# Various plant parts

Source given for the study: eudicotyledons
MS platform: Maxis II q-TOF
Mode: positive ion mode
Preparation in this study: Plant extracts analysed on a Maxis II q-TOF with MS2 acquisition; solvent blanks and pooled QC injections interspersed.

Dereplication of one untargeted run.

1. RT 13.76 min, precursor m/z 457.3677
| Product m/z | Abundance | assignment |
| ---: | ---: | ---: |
| 81.0716 | 3 |  |
| 83.0850 | 3 |  |
| 95.0858 | 9 | C7H11+ |
| 97.1014 | 8 | C7H13+ |
| 105.0712 | 2 |  |
| 109.1016 | 9 | C8H13+ |
| 111.1168 | 4 | C8H15+ |
| 121.1015 | 3 |  |
| 123.1165 | 5 |  |
| 125.1322 | 2 |  |
| 135.1164 | 4 |  |
| 137.1348 | 4 |  |
| 139.1476 | 2 |  |
| 141.0912 | 2 |  |
| 147.1159 | 4 |  |
| 149.1309 | 5 |  |
| 151.1489 | 2 |  |
| 161.1321 | 6 |  |
| 163.1483 | 3 |  |
| 175.1487 | 3 |  |
| 189.1624 | 6 |  |
| 191.1785 | 17 | C14H23+ |
| 203.1790 | 13 |  |
| 205.1950 | 6 | C15H25+ |
| 217.1940 | 8 | C16H25+ |
| 221.1536 | 6 | C14H21O2+ |
| 235.1681 | 15 | C15H23O2+ |
| 247.1693 | 12 | C16H23O2+ |
| 249.1863 | 3 |  |
| 403.4283 | 9 |  |
| 421.3468 | 2 |  |
| 421.4399 | 2 |  |
| 423.3592 | 3 |  |
| 439.3561 | 100 | C30H47O2+ loss of H2O |
| 440.3596 | 24 |  |
| 457.3656 | 4 | C30H49O3+ (precursor) |
Result: Ion formula C30H49O3+; adduct and structure open.

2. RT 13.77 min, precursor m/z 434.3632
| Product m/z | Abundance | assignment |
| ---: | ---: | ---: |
| 85.0650 | 39 | C5H9O+ |
| 111.0800 | 2 |  |
| 121.1011 | 1 |  |
| 137.1316 | 2 |  |
| 149.1324 | 1 |  |
| 151.1484 | 2 |  |
| 203.1789 | 1 |  |
| 205.1938 | 3 |  |
| 217.1940 | 1 |  |
| 239.1661 | 1 |  |
| 291.2312 | 2 |  |
| 399.3266 | 4 | C27H43O2+ loss of H2O + NH3 |
| 415.3535 | 2 |  |
| 416.3573 | 1 |  |
| 417.3359 | 100 | C27H45O3+ loss of NH3 |
| 418.3398 | 26 |  |
| 434.3623 | 40 | C27H48NO3+ (precursor) |
Result: Tentative composition C27H48NO3+.

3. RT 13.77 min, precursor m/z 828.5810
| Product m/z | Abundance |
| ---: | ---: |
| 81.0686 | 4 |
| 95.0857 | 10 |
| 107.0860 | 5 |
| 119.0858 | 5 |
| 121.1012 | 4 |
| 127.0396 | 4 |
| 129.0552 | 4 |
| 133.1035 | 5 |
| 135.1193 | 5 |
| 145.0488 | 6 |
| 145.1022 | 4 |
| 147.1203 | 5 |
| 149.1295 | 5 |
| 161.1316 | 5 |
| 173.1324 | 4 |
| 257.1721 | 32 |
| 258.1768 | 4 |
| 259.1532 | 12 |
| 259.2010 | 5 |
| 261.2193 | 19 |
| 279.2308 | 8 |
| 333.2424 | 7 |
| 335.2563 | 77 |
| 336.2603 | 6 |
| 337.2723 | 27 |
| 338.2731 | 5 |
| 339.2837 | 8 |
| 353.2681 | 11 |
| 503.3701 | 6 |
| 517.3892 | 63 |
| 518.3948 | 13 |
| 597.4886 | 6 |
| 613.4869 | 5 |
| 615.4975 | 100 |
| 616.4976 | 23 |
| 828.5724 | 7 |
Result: No annotation.

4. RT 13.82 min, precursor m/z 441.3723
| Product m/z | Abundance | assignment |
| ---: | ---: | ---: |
| 81.0709 | 20 |  |
| 95.0850 | 16 | C7H11+ |
| 107.0854 | 7 | C8H11+ |
| 109.1014 | 18 | C8H13+ |
| 121.1011 | 12 |  |
| 123.1172 | 18 |  |
| 135.1166 | 19 |  |
| 137.1323 | 21 | C10H17+ |
| 147.1153 | 8 |  |
| 149.0958 | 6 | C10H13O+ |
| 149.1321 | 30 |  |
| 159.1196 | 7 |  |
| 161.1364 | 10 |  |
| 163.1475 | 19 |  |
| 165.0910 | 100 | C10H13O2+ |
| 175.1478 | 7 |  |
| 177.1638 | 7 | C13H21+ |
| 189.1635 | 12 | C14H21+ |
| 191.1058 | 6 | C12H15O2+ |
| 191.1800 | 15 | C14H23+ |
| 193.1603 | 9 |  |
| 205.1219 | 23 | C13H17O2+ |
| 205.1950 | 26 | C15H25+ |
| 217.1588 | 6 | C15H21O+ |
| 219.1376 | 6 | C14H19O2+ |
| 219.2107 | 8 | C16H27+ |
| 231.1367 | 20 |  |
| 231.2113 | 6 | C17H27+ |
| 273.1841 | 9 | C18H25O2+ loss of C12H24 |
| 341.2481 | 11 | C23H33O2+ loss of C7H16 |
| 405.3520 | 12 | C30H45+ loss of 2 H2O |
| 423.3267 | 65 |  |
| 423.3595 | 62 |  |
| 424.3377 | 16 |  |
| 424.3648 | 17 |  |
| 441.3723 | 91 | C30H49O2+ (precursor) |
Result: Ion formula C30H49O2+; adduct and structure open. Likely class: Prenol lipids.

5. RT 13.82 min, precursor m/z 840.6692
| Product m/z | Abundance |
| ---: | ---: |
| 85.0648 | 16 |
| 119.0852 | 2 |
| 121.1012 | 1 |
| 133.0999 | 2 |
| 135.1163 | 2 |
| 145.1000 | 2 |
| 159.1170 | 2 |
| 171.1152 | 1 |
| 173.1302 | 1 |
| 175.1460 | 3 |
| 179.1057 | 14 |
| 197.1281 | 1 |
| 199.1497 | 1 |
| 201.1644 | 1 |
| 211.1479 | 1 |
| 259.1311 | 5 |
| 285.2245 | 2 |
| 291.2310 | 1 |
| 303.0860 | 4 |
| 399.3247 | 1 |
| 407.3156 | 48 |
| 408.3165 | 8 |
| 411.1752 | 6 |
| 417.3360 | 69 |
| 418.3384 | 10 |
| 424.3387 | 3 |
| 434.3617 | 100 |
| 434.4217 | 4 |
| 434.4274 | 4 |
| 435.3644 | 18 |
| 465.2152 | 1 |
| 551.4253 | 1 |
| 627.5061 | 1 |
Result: Not annotated.

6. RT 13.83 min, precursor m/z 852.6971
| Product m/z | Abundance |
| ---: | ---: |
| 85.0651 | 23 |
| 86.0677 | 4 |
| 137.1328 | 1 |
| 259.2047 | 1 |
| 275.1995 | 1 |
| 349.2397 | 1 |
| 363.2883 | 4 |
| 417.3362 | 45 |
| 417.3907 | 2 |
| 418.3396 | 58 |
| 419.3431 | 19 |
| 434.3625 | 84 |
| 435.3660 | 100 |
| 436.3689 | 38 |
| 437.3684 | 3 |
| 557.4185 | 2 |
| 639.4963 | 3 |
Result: Not annotated.

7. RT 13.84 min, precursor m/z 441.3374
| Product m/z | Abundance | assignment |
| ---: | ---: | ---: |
| 81.0702 | 19 | C6H9+ |
| 95.0861 | 14 | C7H11+ |
| 107.0861 | 4 | C8H11+ |
| 109.1013 | 14 | C8H13+ |
| 121.1011 | 7 |  |
| 123.1169 | 16 |  |
| 135.1161 | 12 |  |
| 137.1325 | 19 | C10H17+ |
| 147.1169 | 4 |  |
| 149.0957 | 5 | C10H13O+ |
| 149.1323 | 28 |  |
| 163.1483 | 8 |  |
| 165.0912 | 100 | C10H13O2+ |
| 166.0945 | 7 |  |
| 177.0905 | 7 | C11H13O2+ |
| 177.1636 | 6 | C13H21+ |
| 179.1064 | 6 | C11H15O2+ |
| 189.1632 | 4 | C14H21+ |
| 191.1059 | 9 | C12H15O2+ |
| 191.1799 | 5 | C14H23+ |
| 203.1068 | 4 | C13H15O2+ |
| 203.1791 | 4 |  |
| 205.1218 | 25 | C13H17O2+ |
| 205.1944 | 17 | C15H25+ |
| 219.1380 | 7 | C14H19O2+ |
| 231.1375 | 25 | C15H19O2+ |
| 245.1530 | 7 | C16H21O2+ loss of C13H24O |
| 259.2421 | 4 | C19H31+ loss of C10H14O3 |
| 271.1704 | 4 |  |
| 273.1836 | 15 | C18H25O2+ loss of C11H20O |
| 285.1840 | 4 | C19H25O2+ loss of C10H20O |
| 287.2007 | 7 | C19H27O2+ loss of C10H18O |
| 299.1991 | 7 | C20H27O2+ loss of C9H18O |
| 341.2459 | 12 | C23H33O2+ loss of C6H12O |
| 423.3248 | 59 | C29H43O2+ loss of H2O |
| 424.3274 | 13 |  |
Result: Ion formula C29H45O3+; adduct and structure open. Likely class: Prenol lipids.
Structure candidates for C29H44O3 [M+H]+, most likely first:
- 0.47 Vatiquinone, CC(C)=CCCC(C)=CCCC(C)=CCCC(C)(O)CCC1=C(C)C(=O)C(C)=C(C)C1=O
- 0.08 13'-hydroxy-alpha-tocotrienol, CC(=CCCC(C)=CCCC(C)=CCCC1(C)CCc2c(C)c(O)c(C)c(C)c2O1)CO
- 0.05 CC(C)=CCCC(C)=CCCC(C)=CCCC1(C)CCc2c(CO)c(O)c(C)c(C)c2O1
- 0.40 none of these

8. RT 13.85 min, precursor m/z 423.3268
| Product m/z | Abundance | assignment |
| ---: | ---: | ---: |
| 81.0702 | 17 | C6H9+ |
| 95.0853 | 13 | C7H11+ |
| 107.0851 | 4 | C8H11+ |
| 109.1007 | 13 | C8H13+ |
| 121.1008 | 9 |  |
| 123.1167 | 14 |  |
| 135.1164 | 10 |  |
| 137.1323 | 15 | C10H17+ |
| 147.1163 | 4 |  |
| 149.0962 | 5 | C10H13O+ |
| 149.1323 | 27 |  |
| 161.1318 | 3 |  |
| 163.1475 | 8 |  |
| 165.0913 | 100 | C10H13O2+ |
| 166.0942 | 8 |  |
| 177.0910 | 5 | C11H13O2+ |
| 177.1644 | 5 | C13H21+ |
| 179.1062 | 16 | C11H15O2+ |
| 189.1632 | 3 |  |
| 191.1055 | 10 |  |
| 191.1789 | 6 | C14H23+ |
| 203.1061 | 5 | C13H15O2+ |
| 203.1783 | 5 |  |
| 205.1223 | 24 | C13H17O2+ |
| 205.1951 | 15 | C15H25+ |
| 217.1214 | 5 | C14H17O2+ |
| 219.1377 | 7 | C14H19O2+ |
| 231.1375 | 19 | C15H19O2+ loss of C14H24 |
| 245.1526 | 5 | C16H21O2+ loss of C13H22 |
| 259.2399 | 3 |  |
| 273.1846 | 11 | C18H25O2+ loss of C11H18 |
| 299.1985 | 4 |  |
| 341.2467 | 11 | C23H33O2+ loss of C6H10 |
| 405.3144 | 3 |  |
| 407.3155 | 7 |  |
| 423.3258 | 55 | C29H43O2+ (precursor) |
Result: Ion formula C29H43O2+; adduct and structure open. Likely class: Prenol lipids.
Structure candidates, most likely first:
- 0.30 Vatiquinone, CC(C)=CCCC(C)=CCCC(C)=CCCC(C)(O)CCC1=C(C)C(=O)C(C)=C(C)C1=O as [M+H-H2O]+
- 0.10 CC(C)=CCCC(C)=CC=CC(C)=CCCC1(C)CCc2c(C)c(O)c(C)c(C)c2O1 as [M+H]+
- 0.60 none of these

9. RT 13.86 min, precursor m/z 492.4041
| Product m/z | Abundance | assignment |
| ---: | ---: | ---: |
| 81.0698 | 65 | C6H9+ |
| 93.0727 | 24 |  |
| 95.0860 | 95 | C7H11+ |
| 105.0684 | 31 |  |
| 107.0850 | 100 | C8H11+ |
| 109.1012 | 77 | C8H13+ |
| 119.0862 | 45 | C9H11+ |
| 121.1004 | 74 |  |
| 123.1167 | 53 |  |
| 125.0958 | 36 | C8H13O+ |
| 133.1017 | 41 |  |
| 135.1176 | 61 |  |
| 137.1310 | 53 |  |
| 145.1041 | 31 |  |
| 147.1157 | 67 |  |
| 149.1325 | 83 |  |
| 151.1119 | 32 | C10H15O+ |
| 157.0997 | 25 |  |
| 159.1169 | 30 |  |
| 161.1316 | 41 |  |
| 163.1500 | 42 |  |
| 173.1301 | 20 |  |
| 175.1478 | 38 |  |
| 177.0553 | 27 | C10H9O3+ |
| 177.1665 | 41 |  |
| 189.1604 | 63 |  |
| 191.1801 | 25 | C14H23+ |
| 203.1815 | 20 |  |
| 215.1822 | 28 |  |
| 217.1934 | 35 |  |
| 299.2714 | 31 |  |
| 325.2910 | 21 |  |
| 371.3322 | 55 | C26H43O+ loss of C4H11NO3 |
| 441.3734 | 29 |  |
| 475.4041 | 26 |  |
| 492.4059 | 20 | C30H54NO4+ (precursor) |
Result: Ion C30H54NO4+, likely [M+NH4]+ of C30H50O4; structure open.

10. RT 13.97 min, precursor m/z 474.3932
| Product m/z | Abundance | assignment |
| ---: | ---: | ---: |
| 95.0852 | 5 | C7H11+ |
| 109.1019 | 10 | C8H13+ |
| 110.1030 | 1 |  |
| 121.1028 | 4 |  |
| 133.1017 | 2 |  |
| 135.1166 | 4 |  |
| 147.1162 | 3 |  |
| 153.0551 | 2 |  |
| 163.1519 | 2 |  |
| 173.1337 | 3 |  |
| 176.1485 | 1 |  |
| 178.1634 | 1 |  |
| 189.1648 | 4 |  |
| 191.1752 | 2 |  |
| 203.1829 | 2 |  |
| 205.1631 | 1 |  |
| 205.1946 | 2 |  |
| 205.2115 | 1 |  |
| 217.1526 | 1 |  |
| 217.1993 | 4 |  |
| 221.1558 | 2 |  |
| 229.1952 | 1 |  |
| 235.1671 | 6 |  |
| 249.1886 | 2 |  |
| 259.2364 | 1 |  |
| 283.1961 | 2 |  |
| 284.1859 | 3 |  |
| 311.2709 | 1 |  |
| 411.3602 | 2 |  |
| 421.3405 | 2 |  |
| 439.3581 | 100 | C30H47O2+ loss of H2O + NH3 |
| 440.3595 | 21 |  |
| 457.3671 | 28 | C30H49O3+ loss of NH3 |
| 457.4344 | 2 |  |
| 458.3659 | 7 |  |
| 474.3906 | 3 | C30H52NO3+ (precursor) |
Result: Ion C30H52NO3+, likely [M+NH4]+ of C30H48O3; structure open.

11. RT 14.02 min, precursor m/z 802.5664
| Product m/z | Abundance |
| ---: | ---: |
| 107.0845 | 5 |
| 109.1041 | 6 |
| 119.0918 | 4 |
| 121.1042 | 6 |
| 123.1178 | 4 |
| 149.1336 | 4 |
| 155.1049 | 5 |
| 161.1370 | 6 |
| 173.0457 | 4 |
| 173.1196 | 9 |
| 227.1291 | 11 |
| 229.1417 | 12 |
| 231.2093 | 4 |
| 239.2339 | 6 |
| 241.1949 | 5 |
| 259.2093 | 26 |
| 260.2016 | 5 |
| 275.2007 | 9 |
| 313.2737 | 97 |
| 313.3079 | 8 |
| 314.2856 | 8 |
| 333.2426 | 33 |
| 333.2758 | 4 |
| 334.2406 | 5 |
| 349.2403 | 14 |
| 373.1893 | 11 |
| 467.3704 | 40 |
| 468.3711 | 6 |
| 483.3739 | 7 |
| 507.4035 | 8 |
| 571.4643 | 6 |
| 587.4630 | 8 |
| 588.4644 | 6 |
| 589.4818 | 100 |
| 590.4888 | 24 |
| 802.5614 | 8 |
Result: No confident match or formula.

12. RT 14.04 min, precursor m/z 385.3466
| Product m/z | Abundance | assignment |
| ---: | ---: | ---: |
| 81.0696 | 2 | C6H9+ |
| 85.0653 | 2 | C5H9O+ |
| 95.0854 | 9 | C7H11+ |
| 107.0862 | 3 | C8H11+ |
| 109.1012 | 12 | C8H13+ |
| 111.0800 | 25 | C7H11O+ |
| 119.0844 | 2 |  |
| 121.1012 | 6 |  |
| 123.1165 | 7 |  |
| 135.1169 | 9 |  |
| 137.1321 | 4 | C10H17+ |
| 147.1170 | 4 |  |
| 149.1325 | 16 |  |
| 150.1372 | 2 |  |
| 161.1324 | 4 |  |
| 163.1474 | 8 |  |
| 165.1273 | 13 | C11H17O+ |
| 167.1433 | 5 | C11H19O+ |
| 175.1489 | 2 |  |
| 177.1636 | 6 | C13H21+ |
| 179.1438 | 13 | C12H19O+ |
| 179.1799 | 2 | C13H23+ |
| 181.1596 | 2 | C12H21O+ |
| 189.1620 | 3 |  |
| 191.1794 | 8 | C14H23+ loss of C13H22O |
| 193.1591 | 5 | C13H21O+ loss of C14H24 |
| 195.1740 | 2 | C13H23O+ loss of C14H22 |
| 203.1786 | 6 |  |
| 205.1956 | 24 | C15H25+ loss of C12H20O |
| 206.1986 | 2 |  |
| 217.1940 | 12 |  |
| 219.2119 | 3 |  |
| 275.2354 | 3 |  |
| 287.2734 | 7 | C21H35+ loss of C6H10O |
| 303.2686 | 4 | C21H35O+ loss of C6H10 |
| 385.3465 | 100 | C27H45O+ (precursor) |
Result: Tentative composition C27H45O+.

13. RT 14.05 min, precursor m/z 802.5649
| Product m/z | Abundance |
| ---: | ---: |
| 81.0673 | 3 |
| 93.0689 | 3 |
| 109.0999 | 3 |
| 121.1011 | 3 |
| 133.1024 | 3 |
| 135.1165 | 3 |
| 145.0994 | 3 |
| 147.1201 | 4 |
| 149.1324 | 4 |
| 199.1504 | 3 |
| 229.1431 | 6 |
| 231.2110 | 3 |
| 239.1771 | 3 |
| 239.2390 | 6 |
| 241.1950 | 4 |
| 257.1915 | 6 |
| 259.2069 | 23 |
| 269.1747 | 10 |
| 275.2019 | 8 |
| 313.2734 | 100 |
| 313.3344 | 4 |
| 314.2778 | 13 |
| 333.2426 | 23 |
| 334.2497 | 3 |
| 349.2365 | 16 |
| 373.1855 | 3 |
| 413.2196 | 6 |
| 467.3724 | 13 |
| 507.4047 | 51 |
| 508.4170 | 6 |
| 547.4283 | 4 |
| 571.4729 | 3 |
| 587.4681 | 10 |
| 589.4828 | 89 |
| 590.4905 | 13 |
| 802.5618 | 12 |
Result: Unassigned.

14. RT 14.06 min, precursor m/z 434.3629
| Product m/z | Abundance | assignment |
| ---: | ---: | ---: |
| 85.0650 | 32 | C5H9O+ |
| 95.0855 | 4 |  |
| 107.0865 | 2 |  |
| 109.1005 | 6 | C8H13+ |
| 111.0786 | 2 |  |
| 121.1032 | 2 |  |
| 123.1164 | 3 |  |
| 124.1212 | 2 |  |
| 137.1334 | 6 | C10H17+ |
| 149.1313 | 4 |  |
| 151.1468 | 7 |  |
| 163.1475 | 2 |  |
| 177.1654 | 3 |  |
| 179.1442 | 1 |  |
| 181.1218 | 2 |  |
| 191.1786 | 3 |  |
| 195.1407 | 2 |  |
| 203.1758 | 2 |  |
| 205.1947 | 10 | C15H25+ |
| 209.1520 | 3 |  |
| 219.2089 | 2 |  |
| 221.1570 | 2 |  |
| 245.2266 | 3 |  |
| 287.2717 | 2 |  |
| 291.2350 | 2 |  |
| 329.2821 | 4 |  |
| 330.2879 | 2 |  |
| 347.2936 | 8 | C23H39O2+ loss of C4H9NO |
| 348.2960 | 5 |  |
| 381.3149 | 6 | C27H41O+ loss of 2 H2O + NH3 |
| 382.3206 | 2 |  |
| 399.3263 | 11 | C27H43O2+ loss of H2O + NH3 |
| 400.3298 | 3 |  |
| 417.3369 | 100 | C27H45O3+ loss of NH3 |
| 418.3389 | 22 |  |
| 434.3623 | 35 | C27H48NO3+ (precursor) |
Result: Tentative composition C27H48NO3+.

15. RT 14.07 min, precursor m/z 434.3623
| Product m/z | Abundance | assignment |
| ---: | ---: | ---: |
| 85.0653 | 38 | C5H9O+ |
| 95.0863 | 15 | C7H11+ |
| 97.1010 | 4 |  |
| 107.0855 | 5 | C8H11+ |
| 109.1022 | 14 |  |
| 111.0810 | 6 | C7H11O+ |
| 121.0992 | 5 |  |
| 123.1158 | 12 |  |
| 135.1175 | 9 |  |
| 137.1328 | 18 | C10H17+ |
| 149.1315 | 13 |  |
| 151.1482 | 20 | C11H19+ |
| 155.1073 | 8 | C9H15O2+ |
| 165.1653 | 6 |  |
| 177.1280 | 5 | C12H17O+ |
| 177.1625 | 5 |  |
| 181.1241 | 4 |  |
| 191.1426 | 7 | C13H19O+ |
| 191.1807 | 8 |  |
| 195.1360 | 8 |  |
| 205.1965 | 27 |  |
| 206.1989 | 10 |  |
| 209.1509 | 12 |  |
| 219.2123 | 4 |  |
| 223.1675 | 4 |  |
| 291.2319 | 6 | C19H31O2+ loss of C8H17NO |
| 311.2721 | 6 |  |
| 329.2854 | 18 |  |
| 330.2881 | 12 |  |
| 347.2939 | 39 | C23H39O2+ loss of C4H9NO |
| 348.2978 | 21 |  |
| 381.3152 | 10 | C27H41O+ loss of 2 H2O + NH3 |
| 399.3262 | 16 | C27H43O2+ loss of H2O + NH3 |
| 417.3371 | 100 | C27H45O3+ loss of NH3 |
| 418.3396 | 19 |  |
| 434.3586 | 43 | C27H48NO3+ (precursor) |
Result: Ion formula C27H48NO3+; adduct and structure open.
Structure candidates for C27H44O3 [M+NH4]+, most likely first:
- 0.15 3beta,26-dihydroxycholest-5-en-7-one, CC(CO)CCCC(C)C1CCC2C3C(=O)C=C4CC(O)CCC4(C)C3CCC12C
- 0.03 2,22,25-trideoxyecdysone, CC(C)CCCC(C)C1CCC2(O)C3=CC(=O)C4CC(O)CCC4(C)C3CCC12C
- 0.82 none of these

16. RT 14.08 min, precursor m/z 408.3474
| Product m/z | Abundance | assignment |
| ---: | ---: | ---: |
| 71.0868 | 1 |  |
| 107.0494 | 18 | C7H7O+ |
| 108.0524 | 1 |  |
| 109.1004 | 1 |  |
| 113.1324 | 4 |  |
| 123.1172 | 1 |  |
| 149.0598 | 36 | C9H9O2+ |
| 149.1315 | 1 |  |
| 150.0628 | 3 |  |
| 167.0706 | 100 | C9H11O3+ |
| 168.0745 | 6 |  |
| 185.0814 | 2 |  |
| 191.1800 | 2 |  |
| 205.1954 | 1 |  |
| 219.1771 | 1 |  |
| 219.2107 | 1 |  |
| 223.1322 | 12 | C13H19O3+ loss of C12H27N |
| 224.1371 | 1 |  |
| 279.1950 | 6 | C17H27O3+ loss of C8H19N |
| 335.2579 | 28 | C21H35O3+ loss of C4H11N |
| 336.2613 | 4 |  |
| 391.3193 | 3 |  |
| 408.3525 | 2 |  |
Result: Ion formula C25H46NO3+; adduct and structure open.

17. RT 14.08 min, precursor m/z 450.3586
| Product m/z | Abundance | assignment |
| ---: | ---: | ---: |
| 85.0648 | 3 |  |
| 95.0854 | 10 | C7H11+ |
| 107.0859 | 3 |  |
| 109.1014 | 10 | C8H13+ |
| 121.1015 | 5 |  |
| 123.1164 | 9 |  |
| 135.1153 | 6 |  |
| 137.0983 | 3 |  |
| 137.1331 | 13 | C10H17+ |
| 143.1066 | 4 | C8H15O2+ |
| 149.1316 | 11 |  |
| 151.1490 | 15 | C11H19+ |
| 155.1070 | 7 | C9H15O2+ |
| 163.1479 | 5 |  |
| 165.1633 | 6 | C12H21+ |
| 177.1629 | 3 |  |
| 179.1447 | 3 |  |
| 181.1214 | 5 | C11H17O2+ |
| 191.1786 | 9 | C14H23+ |
| 195.1392 | 6 |  |
| 197.1539 | 3 |  |
| 205.1956 | 45 | C15H25+ |
| 206.1986 | 5 |  |
| 209.1528 | 10 | C13H21O2+ |
| 219.2092 | 5 |  |
| 223.1703 | 4 |  |
| 295.1881 | 3 |  |
| 311.2740 | 8 |  |
| 329.2840 | 34 | C23H37O+ loss of C4H11NO3 |
| 330.2875 | 6 |  |
| 347.2941 | 72 | C23H39O2+ loss of C4H9NO2 |
| 348.2976 | 15 |  |
| 432.3545 | 8 |  |
| 433.3314 | 100 | C27H45O4+ loss of NH3 |
| 434.3348 | 20 |  |
| 450.3606 | 6 | C27H48NO4+ (precursor) |
Result: Ion C27H48NO4+, likely [M+NH4]+ of C27H44O4; structure open.

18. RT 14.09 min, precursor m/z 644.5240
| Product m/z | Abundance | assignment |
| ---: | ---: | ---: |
| 81.0695 | 64 | C6H9+ |
| 93.0699 | 64 | C7H9+ |
| 95.0855 | 97 | C7H11+ |
| 105.0702 | 55 | C8H9+ |
| 107.0851 | 86 | C8H11+ |
| 109.1003 | 79 | C8H13+ |
| 119.0856 | 78 | C9H11+ |
| 121.1010 | 100 |  |
| 123.1183 | 22 |  |
| 131.0838 | 16 |  |
| 133.1004 | 57 |  |
| 135.1166 | 82 |  |
| 145.1015 | 59 | C11H13+ |
| 147.1165 | 69 |  |
| 149.1328 | 84 |  |
| 157.1045 | 14 |  |
| 159.1173 | 76 |  |
| 161.1331 | 87 |  |
| 163.1480 | 35 |  |
| 171.1137 | 19 |  |
| 173.1322 | 35 | C13H17+ |
| 175.1493 | 35 |  |
| 177.1640 | 14 | C13H21+ |
| 185.1333 | 22 | C14H17+ |
| 187.1480 | 24 | C14H19+ |
| 189.1618 | 60 |  |
| 191.1822 | 27 |  |
| 199.1479 | 19 | C15H19+ |
| 201.1641 | 36 | C15H21+ |
| 203.1798 | 39 |  |
| 213.1629 | 23 | C16H21+ |
| 215.1789 | 47 | C16H23+ |
| 223.0977 | 33 |  |
| 227.1777 | 18 |  |
| 229.1976 | 20 |  |
| 283.1147 | 13 |  |
Result: Ion C40H70NO5+, likely [M+NH4]+ of C40H66O5; structure open. Likely class: Prenol lipids.
